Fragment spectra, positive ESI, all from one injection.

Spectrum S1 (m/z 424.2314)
Peak: 157.0890 / 19 [C11H11N+•]; Peak: 171.1047 / 72 [C12H13N+•]; Peak: 172.1082 / 4; Peak: 202.0691 / 9 [C12H12NS+]; Peak: 409.2081 / 19 [C25H31NO2S+•]; Peak: 424.2317 / 100 [C26H34NO2S+ (precursor)]
-> Ion C26H34NO2S+, likely [M+H]+ of C26H33NO2S; structure open. Likely class: Naphthalenes. tR 43.3 min.

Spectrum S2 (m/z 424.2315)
Peak: 157.0891 / 23 [C11H11N+•]; Peak: 171.1047 / 76 [C12H13N+•]; Peak: 172.1081 / 5; Peak: 202.0692 / 10 [C12H12NS+]; Peak: 409.2084 / 21 [C25H31NO2S+•]; Peak: 424.2318 / 100 [C26H34NO2S+ (precursor)]
-> Ion C26H34NO2S+, likely [M+H]+ of C26H33NO2S; structure open. tR 43.3 min.

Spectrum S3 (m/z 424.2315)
Peak: 157.0891 / 23 [C11H11N+•]; Peak: 170.0968 / 3 [C12H12N+]; Peak: 171.1048 / 82 [C12H13N+•]; Peak: 172.1080 / 5; Peak: 202.0689 / 9 [C12H12NS+]; Peak: 409.2082 / 21 [C25H31NO2S+•]; Peak: 424.2317 / 100 [C26H34NO2S+ (precursor)]
-> Ion C26H34NO2S+, likely [M+H]+ of C26H33NO2S; structure open. Likely class: Naphthalenes. tR 43.3 min.

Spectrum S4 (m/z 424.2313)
Peak: 157.0891 / 20 [C11H11N+•]; Peak: 170.0967 / 3 [C12H12N+]; Peak: 171.1047 / 77 [C12H13N+•]; Peak: 172.1073 / 4; Peak: 202.0691 / 11 [C12H12NS+]; Peak: 203.0761 / 3; Peak: 409.2083 / 18 [C25H31NO2S+•]; Peak: 424.2317 / 100 [C26H34NO2S+ (precursor)]
-> Ion C26H34NO2S+, likely [M+H]+ of C26H33NO2S; structure open. tR 43.4 min.

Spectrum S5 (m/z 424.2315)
Peak: 157.0890 / 32 [C11H11N+•]; Peak: 171.1047 / 98 [C12H13N+•]; Peak: 172.1077 / 5; Peak: 202.0692 / 15 [C12H12NS+]; Peak: 203.0768 / 6; Peak: 409.2081 / 23 [C25H31NO2S+•]; Peak: 424.2318 / 100 [C26H34NO2S+ (precursor)]
-> Ion C26H34NO2S+, likely [M+H]+ of C26H33NO2S; structure open. Likely class: Naphthalenes. tR 43.4 min.

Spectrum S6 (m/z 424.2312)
Peak: 157.0890 / 26 [C11H11N+•]; Peak: 171.1048 / 90 [C12H13N+•]; Peak: 172.1073 / 5; Peak: 189.9913 / 4; Peak: 202.0690 / 11 [C12H12NS+]; Peak: 203.0763 / 8; Peak: 409.2083 / 23 [C25H31NO2S+•]; Peak: 424.2316 / 100 [C26H34NO2S+ (precursor)]
-> Ion C26H34NO2S+, likely [M+H]+ of C26H33NO2S; structure open. Likely class: Naphthalenes. tR 43.4 min.

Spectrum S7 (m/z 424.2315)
Peak: 157.0891 / 23 [C11H11N+•]; Peak: 171.1047 / 84 [C12H13N+•]; Peak: 172.1077 / 7; Peak: 189.9911 / 5; Peak: 202.0691 / 12 [C12H12NS+]; Peak: 203.0769 / 8; Peak: 409.2082 / 20 [C25H31NO2S+•]; Peak: 424.2317 / 100 [C26H34NO2S+ (precursor)]
-> Ion C26H34NO2S+, likely [M+H]+ of C26H33NO2S; structure open. tR 43.4 min.

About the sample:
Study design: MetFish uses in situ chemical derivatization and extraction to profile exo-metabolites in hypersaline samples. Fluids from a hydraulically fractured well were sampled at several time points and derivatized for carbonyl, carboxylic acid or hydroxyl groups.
Run type: blank
Method: hydroxyl derivatization
Title: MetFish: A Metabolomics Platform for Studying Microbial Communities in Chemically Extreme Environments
